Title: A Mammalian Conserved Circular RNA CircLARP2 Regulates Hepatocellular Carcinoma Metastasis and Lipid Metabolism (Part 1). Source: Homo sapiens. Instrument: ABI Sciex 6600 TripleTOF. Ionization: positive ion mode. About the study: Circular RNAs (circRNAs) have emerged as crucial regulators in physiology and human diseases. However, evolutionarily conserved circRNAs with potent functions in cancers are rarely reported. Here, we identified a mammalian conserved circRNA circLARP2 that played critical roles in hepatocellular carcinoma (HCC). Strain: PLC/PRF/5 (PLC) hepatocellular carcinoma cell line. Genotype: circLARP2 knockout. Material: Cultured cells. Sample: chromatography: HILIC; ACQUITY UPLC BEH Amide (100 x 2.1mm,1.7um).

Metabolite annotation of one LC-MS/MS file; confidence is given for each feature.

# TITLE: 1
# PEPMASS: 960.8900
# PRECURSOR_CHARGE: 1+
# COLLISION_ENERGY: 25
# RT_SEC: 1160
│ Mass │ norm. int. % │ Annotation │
│ 81.0700 │ 19 │ C6H9+ │
│ 83.0857 │ 7 │ C6H11+ │
│ 85.1012 │ 6 │ C6H13+ │
│ 88.8938 │ 5 │  │
│ 95.0855 │ 14 │ C7H11+ │
│ 97.1013 │ 10 │ C7H13+ │
│ 102.1277 │ 41 │  │
│ 103.9278 │ 6 │  │
│ 109.1012 │ 15 │ C8H13+ │
│ 121.1015 │ 7 │ C9H13+ │
│ 135.1158 │ 11 │  │
│ 149.1324 │ 7 │ C11H17+ │
│ 265.2511 │ 12 │  │
│ 504.0440 │ 6 │  │
│ 549.4797 │ 7 │  │
│ 575.5021 │ 8 │ C37H67O4+ │
│ 577.5177 │ 51 │ C37H69O4+ │
│ 603.5379 │ 11 │  │
│ 605.5460 │ 16 │  │
│ 620.2686 │ 6 │  │
│ 633.5746 │ 17 │  │
│ 659.5956 │ 15 │ C43H79O4+ │
│ 660.5997 │ 10 │  │
│ 661.6115 │ 100 │ C43H81O4+ │
│ 687.6292 │ 37 │ C45H83O4+ │
│ 689.6420 │ 10 │  │
//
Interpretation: Ion formula C61H118NO6+; adduct and structure open.

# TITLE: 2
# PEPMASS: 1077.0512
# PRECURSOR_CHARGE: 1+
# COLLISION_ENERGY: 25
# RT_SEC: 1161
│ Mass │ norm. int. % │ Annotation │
│ 81.0703 │ 8 │ C6H9+ │
│ 83.0860 │ 9 │ C6H11+ │
│ 85.1015 │ 9 │ C6H13+ │
│ 95.0856 │ 13 │ C7H11+ │
│ 97.1015 │ 9 │ C7H13+ │
│ 101.1081 │ 2 │  │
│ 109.1015 │ 9 │ C8H13+ │
│ 111.1173 │ 6 │ C8H15+ │
│ 123.1170 │ 5 │ C9H15+ │
│ 125.1321 │ 3 │  │
│ 126.9704 │ 2 │  │
│ 137.1325 │ 5 │ C10H17+ │
│ 138.0356 │ 2 │  │
│ 239.2365 │ 6 │ C16H31O+ │
│ 335.3438 │ 2 │  │
│ 493.6993 │ 3 │  │
│ 663.6273 │ 100 │ C43H83O4+ │
│ 691.6581 │ 96 │ C45H87O4+ │
│ 719.6875 │ 3 │  │
│ 775.7518 │ 9 │ C51H99O4+ │
│ 803.7833 │ 64 │ C53H103O4+ │
│ 831.8126 │ 5 │  │
//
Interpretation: C69H138NO6+; most likely C69H134O6 as [M+NH4]+. No structure assigned. Class: Glycerolipids.

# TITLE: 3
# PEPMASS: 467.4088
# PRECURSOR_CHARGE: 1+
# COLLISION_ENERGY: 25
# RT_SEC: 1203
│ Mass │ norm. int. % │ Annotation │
│ 76.9446 │ 2 │  │
│ 80.9483 │ 4 │  │
│ 81.0703 │ 19 │ C6H9+ │
│ 83.0859 │ 12 │ C6H11+ │
│ 85.1016 │ 17 │ C6H13+ │
│ 90.9769 │ 4 │  │
│ 95.0857 │ 33 │ C7H11+ │
│ 96.9220 │ 2 │  │
│ 97.1017 │ 7 │ C7H13+ │
│ 109.1013 │ 27 │ C8H13+ │
│ 111.0810 │ 2 │ C7H11O+ │
│ 111.1172 │ 3 │ C8H15+ │
│ 123.1169 │ 8 │ C9H15+ │
│ 127.1130 │ 2 │  │
│ 137.0596 │ 2 │ C8H9O2+ │
│ 137.1327 │ 4 │ C10H17+ │
│ 155.1427 │ 13 │ C10H19O+ │
│ 165.1642 │ 2 │ C12H21+ │
│ 183.1740 │ 12 │ C12H23O+ │
│ 211.2061 │ 6 │ C14H27O+ │
│ 214.0821 │ 4 │  │
│ 239.2374 │ 5 │ C16H31O+ │
│ 241.8570 │ 2 │  │
│ 318.7947 │ 5 │  │
│ 336.8017 │ 2 │  │
│ 408.7920 │ 2 │  │
│ 426.8005 │ 3 │  │
│ 467.4120 │ 100 │ C29H55O4+ precursor │
//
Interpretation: Ion formula probably C29H55O4+.

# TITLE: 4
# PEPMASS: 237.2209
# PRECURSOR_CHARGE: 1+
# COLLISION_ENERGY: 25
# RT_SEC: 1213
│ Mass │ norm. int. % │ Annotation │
│ 81.0703 │ 25 │ C6H9+ │
│ 83.0857 │ 16 │ C6H11+ │
│ 85.0652 │ 7 │ C5H9O+ │
│ 93.0703 │ 7 │ C7H9+ │
│ 95.0496 │ 7 │ C6H7O+ │
│ 95.0856 │ 26 │ C7H11+ │
│ 97.0652 │ 8 │ C6H9O+ │
│ 97.1014 │ 19 │ C7H13+ │
│ 99.0808 │ 8 │ C6H11O+ │
│ 107.0855 │ 14 │ C8H11+ │
│ 109.1010 │ 20 │ C8H13+ │
│ 111.1171 │ 7 │ C8H15+ │
│ 121.1012 │ 26 │ C9H13+ │
│ 123.1169 │ 16 │ C9H15+ │
│ 131.0854 │ 43 │  │
│ 133.1013 │ 8 │  │
│ 135.1165 │ 25 │ C10H15+ │
│ 137.1324 │ 11 │ C10H17+ │
│ 149.0963 │ 8 │  │
│ 149.1326 │ 11 │ C11H17+ │
│ 163.1481 │ 8 │ C12H19+ │
│ 168.9907 │ 11 │  │
│ 177.1642 │ 7 │ C13H21+ │
│ 201.1621 │ 13 │  │
│ 219.1384 │ 10 │  │
│ 219.1747 │ 15 │  │
│ 219.2102 │ 55 │ C16H27+ │
│ 237.2225 │ 100 │ C16H29O+ precursor │
//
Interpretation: Ion formula C16H29O+; adduct and structure open.

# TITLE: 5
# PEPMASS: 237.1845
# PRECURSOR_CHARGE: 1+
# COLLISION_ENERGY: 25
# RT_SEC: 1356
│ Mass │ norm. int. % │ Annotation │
│ 81.0704 │ 31 │ C6H9+ │
│ 83.0860 │ 22 │ C6H11+ │
│ 85.0651 │ 14 │ C5H9O+ │
│ 93.0701 │ 25 │ C7H9+ │
│ 95.0859 │ 32 │ C7H11+ │
│ 97.0650 │ 13 │ C6H9O+ │
│ 97.1014 │ 18 │ C7H13+ │
│ 99.0807 │ 14 │ C6H11O+ │
│ 107.0857 │ 19 │ C8H11+ │
│ 107.9670 │ 21 │  │
│ 109.1012 │ 30 │ C8H13+ │
│ 111.0809 │ 13 │ C7H11O+ │
│ 113.0965 │ 13 │ C7H13O+ │
│ 118.0655 │ 20 │  │
│ 121.1008 │ 47 │ C9H13+ │
│ 131.0856 │ 30 │  │
│ 133.1014 │ 13 │ C10H13+ │
│ 135.1165 │ 34 │ C10H15+ │
│ 137.0962 │ 15 │ C9H13O+ │
│ 145.1015 │ 13 │  │
│ 153.0909 │ 11 │ C9H13O2+ │
│ 177.1638 │ 16 │ C13H21+ │
│ 201.1637 │ 26 │ C15H21+ │
│ 213.9402 │ 25 │  │
│ 219.1008 │ 15 │  │
│ 219.1745 │ 24 │ C15H23O+ │
│ 219.2101 │ 39 │  │
│ 237.1843 │ 100 │ C15H25O2+ precursor │
//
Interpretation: Ion formula C15H25O2+; adduct and structure open.

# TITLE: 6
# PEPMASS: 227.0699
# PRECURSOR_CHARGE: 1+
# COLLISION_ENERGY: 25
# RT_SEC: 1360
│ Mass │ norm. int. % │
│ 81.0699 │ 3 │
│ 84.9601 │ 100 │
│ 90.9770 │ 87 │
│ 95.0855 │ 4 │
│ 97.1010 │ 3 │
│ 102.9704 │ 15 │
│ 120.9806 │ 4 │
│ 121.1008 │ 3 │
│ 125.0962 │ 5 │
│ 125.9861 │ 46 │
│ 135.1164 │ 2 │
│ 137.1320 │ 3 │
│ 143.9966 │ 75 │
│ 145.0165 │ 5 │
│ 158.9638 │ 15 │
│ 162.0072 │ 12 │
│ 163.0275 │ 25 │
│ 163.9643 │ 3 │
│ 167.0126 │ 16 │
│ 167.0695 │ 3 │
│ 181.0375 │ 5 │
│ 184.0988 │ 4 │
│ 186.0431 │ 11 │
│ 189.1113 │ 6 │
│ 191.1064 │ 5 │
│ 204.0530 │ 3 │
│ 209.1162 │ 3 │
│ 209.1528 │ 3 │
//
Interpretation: No confident match or formula.

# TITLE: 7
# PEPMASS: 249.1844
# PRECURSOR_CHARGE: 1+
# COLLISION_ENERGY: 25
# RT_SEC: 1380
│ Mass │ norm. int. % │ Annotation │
│ 81.0704 │ 8 │ C6H9+ │
│ 89.8759 │ 5 │  │
│ 93.0702 │ 8 │ C7H9+ │
│ 95.0856 │ 16 │ C7H11+ │
│ 107.0857 │ 9 │ C8H11+ │
│ 109.1012 │ 10 │ C8H13+ │
│ 119.0856 │ 7 │ C9H11+ │
│ 121.0644 │ 5 │ C8H9O+ │
│ 121.1012 │ 16 │ C9H13+ │
│ 123.0801 │ 7 │ C8H11O+ │
│ 133.1011 │ 10 │ C10H13+ │
│ 135.0800 │ 7 │ C9H11O+ │
│ 135.1165 │ 11 │ C10H15+ │
│ 137.0591 │ 6 │ C8H9O2+ │
│ 137.0957 │ 8 │ C9H13O+ │
│ 147.1171 │ 10 │ C11H15+ │
│ 149.0965 │ 6 │ C10H13O+ │
│ 151.0746 │ 7 │ C9H11O2+ │
│ 180.8943 │ 9 │  │
│ 189.1624 │ 8 │  │
│ 203.1073 │ 5 │  │
│ 203.1791 │ 10 │ C15H23+ │
│ 213.1633 │ 7 │ C16H21+ │
│ 231.1365 │ 11 │  │
│ 231.1744 │ 13 │ C16H23O+ │
│ 231.2114 │ 9 │  │
│ 238.8985 │ 7 │  │
│ 249.1862 │ 100 │ C16H25O2+ precursor │
//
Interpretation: Ion formula C16H25O2+; adduct and structure open.

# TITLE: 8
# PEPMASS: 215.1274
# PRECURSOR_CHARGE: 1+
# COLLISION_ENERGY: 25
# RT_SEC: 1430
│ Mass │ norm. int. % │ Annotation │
│ 81.0704 │ 11 │ C6H9+ │
│ 84.9600 │ 17 │  │
│ 95.0858 │ 100 │ C7H11+ │
│ 109.1013 │ 23 │ C8H13+ │
│ 113.0592 │ 7 │ C6H9O2+ │
│ 121.1008 │ 7 │ C9H13+ │
│ 123.0805 │ 11 │ C8H11O+ │
│ 131.0851 │ 12 │ C10H11+ │
│ 132.9020 │ 10 │  │
│ 133.1006 │ 24 │ C10H13+ │
│ 137.0597 │ 25 │ C8H9O2+ │
│ 141.0906 │ 9 │ C8H13O2+ │
│ 145.1007 │ 9 │  │
│ 151.1115 │ 20 │ C10H15O+ │
│ 151.9404 │ 9 │  │
│ 155.0697 │ 13 │ C8H11O3+ │
│ 155.1060 │ 11 │ C9H15O2+ │
│ 158.9273 │ 11 │  │
│ 159.0651 │ 12 │ C7H11O4+ │
│ 159.1018 │ 10 │ C8H15O3+ │
│ 159.1166 │ 13 │  │
│ 161.1326 │ 8 │  │
│ 173.0805 │ 17 │ C8H13O4+ │
│ 173.1166 │ 19 │ C9H17O3+ │
│ 173.1319 │ 9 │  │
│ 176.9384 │ 13 │  │
│ 204.9327 │ 18 │  │
│ 215.1254 │ 74 │ C11H19O4+ precursor │
//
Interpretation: C11H19O4+; most likely C11H18O4 as [M+H]+. No structure assigned.
